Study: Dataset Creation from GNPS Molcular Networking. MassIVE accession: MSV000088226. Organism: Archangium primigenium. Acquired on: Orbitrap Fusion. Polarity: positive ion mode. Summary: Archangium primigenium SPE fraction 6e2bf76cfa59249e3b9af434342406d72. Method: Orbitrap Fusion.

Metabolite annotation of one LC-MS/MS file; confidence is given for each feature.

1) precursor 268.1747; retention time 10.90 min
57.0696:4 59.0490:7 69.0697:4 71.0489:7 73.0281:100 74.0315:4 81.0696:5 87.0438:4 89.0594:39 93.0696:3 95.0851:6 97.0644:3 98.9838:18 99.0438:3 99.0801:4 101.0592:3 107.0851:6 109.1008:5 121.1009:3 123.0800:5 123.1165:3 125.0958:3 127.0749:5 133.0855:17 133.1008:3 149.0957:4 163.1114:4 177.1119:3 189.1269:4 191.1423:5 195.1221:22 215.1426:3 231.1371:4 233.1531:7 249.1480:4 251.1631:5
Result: C11H26NO6+; most likely C11H22O6 as [M+NH4]+. No structure assigned.
Annotated peaks: 57.0696: C4H9+ | 59.0490: C3H7O+ | 71.0489: C4H7O+ | 73.0281: C3H5O2+ | 81.0696: C6H9+ | 89.0594: C4H9O2+ | 95.0851: C7H11+ | 99.0801: C6H11O+ | 107.0851: C8H11+ | 109.1008: C8H13+ | 123.0800: C8H11O+ | 127.0749: C7H11O2+ | 133.0855: C6H13O3+ | 195.1221: C8H19O5+

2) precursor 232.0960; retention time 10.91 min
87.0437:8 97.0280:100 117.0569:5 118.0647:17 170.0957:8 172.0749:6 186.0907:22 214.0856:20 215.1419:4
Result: C13H14NO3+; most likely C13H13NO3 as [M+H]+. No structure assigned.
Annotated peaks: 87.0437: C4H7O2+ | 97.0280: C5H5O2+ | 118.0647: C8H8N+ | 170.0957: C12H12N+ | 172.0749: C11H10NO+ | 186.0907: C12H12NO+ | 214.0856: C13H12NO2+

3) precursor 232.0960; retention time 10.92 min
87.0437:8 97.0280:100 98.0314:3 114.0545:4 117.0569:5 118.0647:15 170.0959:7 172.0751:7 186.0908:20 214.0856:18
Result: C13H14NO3+; most likely C13H13NO3 as [M+H]+. No structure assigned.
Annotated peaks: 87.0437: C4H7O2+ | 97.0280: C5H5O2+ | 118.0647: C8H8N+ | 170.0959: C12H12N+ | 172.0751: C11H10NO+ | 186.0908: C12H12NO+ | 214.0856: C13H12NO2+

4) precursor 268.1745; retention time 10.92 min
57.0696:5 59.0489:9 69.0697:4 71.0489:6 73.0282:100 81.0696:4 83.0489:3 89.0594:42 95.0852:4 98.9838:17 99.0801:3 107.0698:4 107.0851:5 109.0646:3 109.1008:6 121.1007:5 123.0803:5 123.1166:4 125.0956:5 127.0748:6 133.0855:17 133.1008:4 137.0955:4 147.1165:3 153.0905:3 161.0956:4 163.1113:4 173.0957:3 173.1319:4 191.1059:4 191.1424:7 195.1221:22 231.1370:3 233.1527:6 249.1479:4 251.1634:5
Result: C11H26NO6+; most likely C11H22O6 as [M+NH4]+. No structure assigned.
Annotated peaks: 57.0696: C4H9+ | 59.0489: C3H7O+ | 69.0697: C5H9+ | 71.0489: C4H7O+ | 73.0282: C3H5O2+ | 81.0696: C6H9+ | 89.0594: C4H9O2+ | 95.0852: C7H11+ | 107.0851: C8H11+ | 109.1008: C8H13+ | 121.1007: C9H13+ | 123.0803: C8H11O+ | 125.0956: C8H13O+ | 127.0748: C7H11O2+ | 133.0855: C6H13O3+ | 195.1221: C8H19O5+

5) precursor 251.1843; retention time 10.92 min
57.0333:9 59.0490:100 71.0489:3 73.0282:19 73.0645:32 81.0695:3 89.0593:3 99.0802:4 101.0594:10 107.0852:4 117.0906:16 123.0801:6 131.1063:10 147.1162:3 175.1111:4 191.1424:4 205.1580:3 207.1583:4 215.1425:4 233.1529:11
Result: C12H27O5+; most likely C12H26O5 as [M+H]+. No structure assigned. Likely class: Organooxygen compounds.
Annotated peaks: 57.0333: C3H5O+ | 59.0490: C3H7O+ | 73.0282: C3H5O2+ | 73.0645: C4H9O+ | 99.0802: C6H11O+ | 101.0594: C5H9O2+ | 117.0906: C6H13O2+ | 123.0801: C8H11O+ | 131.1063: C7H15O2+ | 207.1583: C10H23O4+

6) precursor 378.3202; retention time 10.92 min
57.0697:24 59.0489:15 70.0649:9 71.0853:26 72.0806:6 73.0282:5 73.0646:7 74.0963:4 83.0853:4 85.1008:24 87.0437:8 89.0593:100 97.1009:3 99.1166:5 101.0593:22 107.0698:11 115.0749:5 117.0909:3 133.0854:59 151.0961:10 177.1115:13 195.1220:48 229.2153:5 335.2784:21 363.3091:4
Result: Ion formula C20H44NO5+; adduct and structure open.
Annotated peaks: 57.0697: C4H9+ | 59.0489: C3H7O+ | 71.0853: C5H11+ | 73.0282: C3H5O2+ | 73.0646: C4H9O+ | 83.0853: C6H11+ | 85.1008: C6H13+ | 87.0437: C4H7O2+ | 99.1166: C7H15+ | 101.0593: C5H9O2+ | 107.0698: C4H11O3+ | 115.0749: C6H11O2+ | 151.0961: C6H15O4+ | 195.1220: C8H19O5+ | 229.2153: C14H29O2+ | 335.2784: C18H39O5+

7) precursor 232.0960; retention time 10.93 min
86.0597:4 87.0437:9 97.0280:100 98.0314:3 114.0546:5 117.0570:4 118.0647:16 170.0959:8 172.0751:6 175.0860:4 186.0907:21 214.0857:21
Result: C13H14NO3+; most likely C13H13NO3 as [M+H]+. No structure assigned.
Annotated peaks: 87.0437: C4H7O2+ | 97.0280: C5H5O2+ | 114.0546: C5H8NO2+ | 118.0647: C8H8N+ | 170.0959: C12H12N+ | 172.0751: C11H10NO+ | 186.0907: C12H12NO+ | 214.0857: C13H12NO2+

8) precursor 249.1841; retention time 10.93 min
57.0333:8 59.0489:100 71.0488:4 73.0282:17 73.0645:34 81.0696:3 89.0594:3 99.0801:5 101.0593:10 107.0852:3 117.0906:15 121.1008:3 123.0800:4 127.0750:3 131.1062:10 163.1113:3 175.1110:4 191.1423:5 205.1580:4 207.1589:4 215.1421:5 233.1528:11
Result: Ion formula C16H25O2+; adduct and structure open.
Annotated peaks: 57.0333: C3H5O+ | 59.0489: C3H7O+ | 73.0282: C3H5O2+ | 73.0645: C4H9O+ | 99.0801: C6H11O+ | 101.0593: C5H9O2+ | 117.0906: C6H13O2+ | 123.0800: C8H11O+ | 131.1062: C7H15O2+ | 191.1423: C13H19O+ | 205.1580: C14H21O+ | 215.1421: C15H19O+ | 233.1528: C15H21O2+

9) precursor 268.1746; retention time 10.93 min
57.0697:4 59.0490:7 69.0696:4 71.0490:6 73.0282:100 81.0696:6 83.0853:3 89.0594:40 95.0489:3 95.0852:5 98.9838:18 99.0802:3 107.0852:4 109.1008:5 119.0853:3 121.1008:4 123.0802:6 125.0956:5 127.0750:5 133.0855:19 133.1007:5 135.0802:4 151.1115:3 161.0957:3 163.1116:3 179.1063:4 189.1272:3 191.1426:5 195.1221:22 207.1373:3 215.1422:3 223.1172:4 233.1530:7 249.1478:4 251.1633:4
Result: C11H26NO6+; most likely C11H22O6 as [M+NH4]+. No structure assigned.
Annotated peaks: 59.0490: C3H7O+ | 71.0490: C4H7O+ | 73.0282: C3H5O2+ | 81.0696: C6H9+ | 89.0594: C4H9O2+ | 95.0852: C7H11+ | 107.0852: C8H11+ | 109.1008: C8H13+ | 123.0802: C8H11O+ | 125.0956: C8H13O+ | 127.0750: C7H11O2+ | 133.0855: C6H13O3+ | 133.1007: C10H13+ | 195.1221: C8H19O5+

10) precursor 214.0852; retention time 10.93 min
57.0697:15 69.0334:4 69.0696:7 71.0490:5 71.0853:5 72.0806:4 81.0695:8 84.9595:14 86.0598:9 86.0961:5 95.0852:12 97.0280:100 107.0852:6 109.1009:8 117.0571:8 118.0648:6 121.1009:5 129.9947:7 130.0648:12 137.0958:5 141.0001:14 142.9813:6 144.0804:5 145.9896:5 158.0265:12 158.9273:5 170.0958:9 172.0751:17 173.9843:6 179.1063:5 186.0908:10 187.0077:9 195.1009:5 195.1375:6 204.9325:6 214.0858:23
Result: Ion formula C13H12NO2+; adduct and structure open.
Annotated peaks: 69.0334: C4H5O+ | 71.0490: C4H7O+ | 97.0280: C5H5O2+ | 118.0648: C8H8N+ | 130.0648: C9H8N+ | 144.0804: C10H10N+ | 170.0958: C12H12N+ | 172.0751: C11H10NO+ | 186.0908: C12H12NO+ | 214.0858: precursor

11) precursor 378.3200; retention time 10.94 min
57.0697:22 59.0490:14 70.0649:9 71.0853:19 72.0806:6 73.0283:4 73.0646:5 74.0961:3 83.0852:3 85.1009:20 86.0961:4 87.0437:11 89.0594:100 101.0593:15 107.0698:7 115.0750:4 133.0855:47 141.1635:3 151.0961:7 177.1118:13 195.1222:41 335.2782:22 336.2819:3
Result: Ion formula C20H44NO5+; adduct and structure open. Likely class: Organooxygen compounds.
Annotated peaks: 57.0697: C4H9+ | 59.0490: C3H7O+ | 71.0853: C5H11+ | 73.0646: C4H9O+ | 85.1009: C6H13+ | 87.0437: C4H7O2+ | 101.0593: C5H9O2+ | 107.0698: C4H11O3+ | 115.0750: C6H11O2+ | 151.0961: C6H15O4+ | 195.1222: C8H19O5+ | 335.2782: C18H39O5+

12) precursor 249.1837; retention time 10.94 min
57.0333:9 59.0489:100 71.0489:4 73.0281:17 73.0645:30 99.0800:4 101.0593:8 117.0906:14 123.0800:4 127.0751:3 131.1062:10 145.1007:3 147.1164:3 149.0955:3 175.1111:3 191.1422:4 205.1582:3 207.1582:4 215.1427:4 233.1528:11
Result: Ion formula C16H25O2+; adduct and structure open.
Annotated peaks: 57.0333: C3H5O+ | 59.0489: C3H7O+ | 73.0281: C3H5O2+ | 73.0645: C4H9O+ | 101.0593: C5H9O2+ | 117.0906: C6H13O2+ | 123.0800: C8H11O+ | 131.1062: C7H15O2+ | 191.1422: C13H19O+ | 215.1427: C15H19O+ | 233.1528: C15H21O2+

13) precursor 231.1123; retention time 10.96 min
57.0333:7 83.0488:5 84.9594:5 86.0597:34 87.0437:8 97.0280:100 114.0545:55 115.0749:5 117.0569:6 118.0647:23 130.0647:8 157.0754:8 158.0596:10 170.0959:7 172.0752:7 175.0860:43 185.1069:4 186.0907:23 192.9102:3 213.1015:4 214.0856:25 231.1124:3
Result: Ion formula C13H15N2O2+; adduct and structure open.
Annotated peaks: 57.0333: C3H5O+ | 83.0488: C5H7O+ | 86.0597: C4H8NO+ | 87.0437: C4H7O2+ | 97.0280: C5H5O2+ | 114.0545: C5H8NO2+ | 115.0749: C6H11O2+ | 118.0647: C8H8N+ | 130.0647: C9H8N+ | 157.0754: C10H9N2+ | 158.0596: C10H8NO+ | 170.0959: C12H12N+ | 172.0752: C11H10NO+ | 175.0860: C10H11N2O+ | 186.0907: C12H12NO+ | 214.0856: C13H12NO2+ | 231.1124: precursor

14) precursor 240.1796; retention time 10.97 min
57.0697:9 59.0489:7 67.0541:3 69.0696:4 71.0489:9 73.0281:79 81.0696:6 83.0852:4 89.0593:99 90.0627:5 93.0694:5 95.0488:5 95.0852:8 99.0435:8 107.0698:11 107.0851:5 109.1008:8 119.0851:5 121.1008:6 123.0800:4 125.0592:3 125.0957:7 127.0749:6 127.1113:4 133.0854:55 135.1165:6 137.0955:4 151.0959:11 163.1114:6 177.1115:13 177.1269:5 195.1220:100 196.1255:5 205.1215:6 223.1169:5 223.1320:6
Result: C10H26NO5+; most likely C10H22O5 as [M+NH4]+. No structure assigned.
Annotated peaks: 57.0697: C4H9+ | 59.0489: C3H7O+ | 69.0696: C5H9+ | 71.0489: C4H7O+ | 73.0281: C3H5O2+ | 81.0696: C6H9+ | 83.0852: C6H11+ | 89.0593: C4H9O2+ | 93.0694: C7H9+ | 95.0488: C6H7O+ | 95.0852: C7H11+ | 99.0435: C5H7O2+ | 107.0698: C4H11O3+ | 107.0851: C8H11+ | 109.1008: C8H13+ | 119.0851: C9H11+ | 121.1008: C9H13+ | 123.0800: C8H11O+ | 125.0957: C8H13O+ | 127.0749: C7H11O2+ | 127.1113: C8H15O+ | 151.0959: C6H15O4+ | 177.1115: C8H17O4+ | 195.1220: C8H19O5+

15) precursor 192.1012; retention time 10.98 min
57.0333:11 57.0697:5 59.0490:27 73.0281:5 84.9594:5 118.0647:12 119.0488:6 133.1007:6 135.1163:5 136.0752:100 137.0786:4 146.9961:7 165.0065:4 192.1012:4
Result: Ion formula C11H14NO2+; adduct and structure open.
Annotated peaks: 57.0333: C3H5O+ | 57.0697: C4H9+ | 59.0490: C3H7O+ | 73.0281: C3H5O2+ | 118.0647: C8H8N+ | 119.0488: C8H7O+ | 133.1007: C10H13+ | 136.0752: C8H10NO+ | 192.1012: precursor

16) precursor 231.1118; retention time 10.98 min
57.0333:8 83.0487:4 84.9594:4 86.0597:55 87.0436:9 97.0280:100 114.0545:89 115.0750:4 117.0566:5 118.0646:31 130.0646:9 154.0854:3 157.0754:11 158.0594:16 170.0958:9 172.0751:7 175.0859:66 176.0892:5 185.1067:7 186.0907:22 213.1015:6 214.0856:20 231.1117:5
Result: Ion formula C13H15N2O2+; adduct and structure open. Likely class: Indoles and derivatives.
Annotated peaks: 57.0333: C3H5O+ | 83.0487: C5H7O+ | 86.0597: C4H8NO+ | 87.0436: C4H7O2+ | 97.0280: C5H5O2+ | 114.0545: C5H8NO2+ | 115.0750: C6H11O2+ | 118.0646: C8H8N+ | 130.0646: C9H8N+ | 157.0754: C10H9N2+ | 158.0594: C10H8NO+ | 170.0958: C12H12N+ | 172.0751: C11H10NO+ | 175.0859: C10H11N2O+ | 185.1067: C12H13N2+ | 186.0907: C12H12NO+ | 213.1015: C13H13N2O+ | 214.0856: C13H12NO2+ | 231.1117: precursor

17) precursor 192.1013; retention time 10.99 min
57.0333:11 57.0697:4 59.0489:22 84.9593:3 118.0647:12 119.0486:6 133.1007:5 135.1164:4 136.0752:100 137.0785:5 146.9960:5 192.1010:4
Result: Ion formula C11H14NO2+; adduct and structure open.
Annotated peaks: 57.0333: C3H5O+ | 57.0697: C4H9+ | 59.0489: C3H7O+ | 118.0647: C8H8N+ | 119.0486: C8H7O+ | 133.1007: C10H13+ | 136.0752: C8H10NO+ | 192.1010: precursor

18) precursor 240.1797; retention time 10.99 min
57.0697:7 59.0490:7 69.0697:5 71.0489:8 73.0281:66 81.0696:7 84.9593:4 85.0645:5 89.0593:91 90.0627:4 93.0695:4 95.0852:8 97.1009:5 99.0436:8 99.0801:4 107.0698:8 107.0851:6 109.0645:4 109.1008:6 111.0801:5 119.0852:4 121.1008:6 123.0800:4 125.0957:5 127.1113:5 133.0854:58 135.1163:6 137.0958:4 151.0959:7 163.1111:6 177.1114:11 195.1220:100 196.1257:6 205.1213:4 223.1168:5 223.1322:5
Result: C10H26NO5+; most likely C10H22O5 as [M+NH4]+. No structure assigned.
Annotated peaks: 57.0697: C4H9+ | 59.0490: C3H7O+ | 69.0697: C5H9+ | 71.0489: C4H7O+ | 73.0281: C3H5O2+ | 81.0696: C6H9+ | 85.0645: C5H9O+ | 89.0593: C4H9O2+ | 93.0695: C7H9+ | 95.0852: C7H11+ | 97.1009: C7H13+ | 99.0436: C5H7O2+ | 99.0801: C6H11O+ | 107.0698: C4H11O3+ | 107.0851: C8H11+ | 109.1008: C8H13+ | 111.0801: C7H11O+ | 121.1008: C9H13+ | 125.0957: C8H13O+ | 127.1113: C8H15O+ | 151.0959: C6H15O4+ | 177.1114: C8H17O4+ | 195.1220: C8H19O5+
